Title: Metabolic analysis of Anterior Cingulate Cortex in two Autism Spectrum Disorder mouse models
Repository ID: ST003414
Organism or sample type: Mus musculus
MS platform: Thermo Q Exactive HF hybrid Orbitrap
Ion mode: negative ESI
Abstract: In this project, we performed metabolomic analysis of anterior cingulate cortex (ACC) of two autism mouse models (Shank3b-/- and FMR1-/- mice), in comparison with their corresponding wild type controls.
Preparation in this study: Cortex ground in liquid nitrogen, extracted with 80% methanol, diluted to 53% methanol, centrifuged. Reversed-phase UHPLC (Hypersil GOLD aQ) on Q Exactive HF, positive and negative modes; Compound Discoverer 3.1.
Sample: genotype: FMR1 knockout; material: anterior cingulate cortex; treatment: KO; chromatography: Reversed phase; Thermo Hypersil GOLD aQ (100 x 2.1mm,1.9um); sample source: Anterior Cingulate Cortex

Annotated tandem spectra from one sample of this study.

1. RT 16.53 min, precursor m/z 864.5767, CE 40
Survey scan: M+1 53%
(78.9593,21) <O3P->
(168.0435,7) <C4H11NO4P->
(224.0699,5) <C7H15NO5P->
(229.1967,3)
(255.2336,100) <C16H31O2->
(283.2438,21) <C21H31->
(327.2334,81) <C22H31O2->
(462.2955,2)
(480.3098,13) <C23H47NO7P->
(552.3116,2)
(790.5406,78) <C45H77NO8P- (loss of C3H6O2)>
Assignment: Lipid: PC 16:0_22:6 (C46H80NO8P, [M+CH3COO]-).

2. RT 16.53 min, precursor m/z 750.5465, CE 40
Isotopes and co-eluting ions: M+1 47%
(59.0140,7) <C2H3O2->
(76.9488,3)
(78.9593,22) <O3P->
(140.0127,5) <C2H7NO4P->
(150.1198,4)
(196.0390,4)
(259.2450,7)
(303.1931,4)
(303.2331,100) <C20H31O2->
(436.6860,4)
(464.3157,12) <C23H47NO6P->
(750.5428,24) <precursor>
Assignment: Ion C43H77NO7P-, likely [M-H]- of C43H78NO7P; structure open. Likely class: Glycerophospholipids.

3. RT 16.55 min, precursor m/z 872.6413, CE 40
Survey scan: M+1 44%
(83.8829,24)
(86.0178,23)
(281.2508,97)
(301.9857,22)
(302.2913,100)
(309.2805,56) <C20H37O2->
(514.4837,21)
(601.1346,22)
(798.6005,42)
Assignment: PC 18:1_20:1, C46H88NO8P, [M+CH3COO]-; phosphatidylcholine by its class-specific fragments.

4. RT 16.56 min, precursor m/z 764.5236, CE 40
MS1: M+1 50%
(59.0140,9) <C2H3O2->
(78.9594,20) <O3P->
(140.0117,9) <C2H7NO4P->
(196.0393,4)
(227.2025,17) <C14H27O2->
(255.2342,18) <C16H31O2->
(259.2434,4)
(274.8828,4)
(281.2494,55) <C18H33O2->
(303.2334,100) <C20H31O2->
(478.2934,9)
(690.5085,10)
(764.5248,25) <precursor>
Assignment: [M-H]- of PE 18:1_20:4, C43H76NO8P (rule-based lipid annotation).

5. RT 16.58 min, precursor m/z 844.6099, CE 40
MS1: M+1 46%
(59.0140,16) <C2H3O2->
(78.9592,8) <O3P->
(168.0434,2)
(255.2342,3)
(281.2493,100) <C18H33O2->
(506.3234,3)
(770.5724,36) <C43H81NO8P- (loss of C3H6O2)>
Assignment: Lipid: PC 18:1_18:1 (C44H84NO8P, [M+CH3COO]-).

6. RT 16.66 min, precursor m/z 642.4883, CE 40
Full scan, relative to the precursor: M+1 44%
(78.9592,100) <O3P->
(96.9701,24) <H2O4P->
(283.7487,11)
(302.2896,46)
(455.3189,13) <C25H46NO4P-•>
(505.8286,12)
(642.4845,41) <precursor>
Assignment: Ion C36H69NO6P-, likely [M-H]- of C36H70NO6P; structure open. Likely class: Sphingolipids.

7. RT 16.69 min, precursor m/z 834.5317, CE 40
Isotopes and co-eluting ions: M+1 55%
(78.0308,2)
(78.9593,69) <O3P->
(96.9699,7) <H2O4P->
(152.9963,54) <C3H6O5P->
(255.2328,3)
(283.2652,100) <C18H35O2->
(327.2346,7) <C22H31O2->
(391.0642,2)
(419.2572,46) <C21H40O6P->
(437.2672,17) <C21H42O7P->
(463.2268,7) <C25H36O6P->
(747.4979,47) <C43H72O8P- (loss of C3H5NO2)>
(834.5247,9) <precursor>
Assignment: Head-group and chain ions give phosphatidylserine: PS 18:0_22:6, C46H78NO10P, [M-H]-. Chain lengths come from the fragments; sn-positions and double-bond positions are open.

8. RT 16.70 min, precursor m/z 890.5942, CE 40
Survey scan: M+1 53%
(78.9593,19) <O3P->
(96.9605,3)
(101.1391,3)
(168.0440,5) <C4H11NO4P->
(224.0698,3)
(281.2495,100) <C18H33O2->
(281.2859,3)
(282.2928,2)
(283.2430,19) <C21H31->
(302.2869,10) <C21H36N->
(327.2332,59) <C22H31O2->
(506.3245,8)
(816.5573,67) <C47H79NO8P- (loss of C3H6O2)>
Assignment: Head-group and chain ions give phosphatidylcholine: PC 18:1_22:6, C48H82NO8P, [M+CH3COO]-.

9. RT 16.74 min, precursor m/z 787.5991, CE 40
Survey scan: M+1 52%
(59.0140,4)
(78.9593,100) <O3P->
(168.0434,23) <C4H11NO4P->
(203.2015,3)
(302.2795,7)
(341.8937,3)
(475.3376,4)
(656.1140,3)
(713.4459,4)
(713.5628,52) <C40H78N2O6P- (loss of C3H6O2)>
Assignment: [M+CH3COO]- of SM 36:2;O2, C41H81N2O6P.
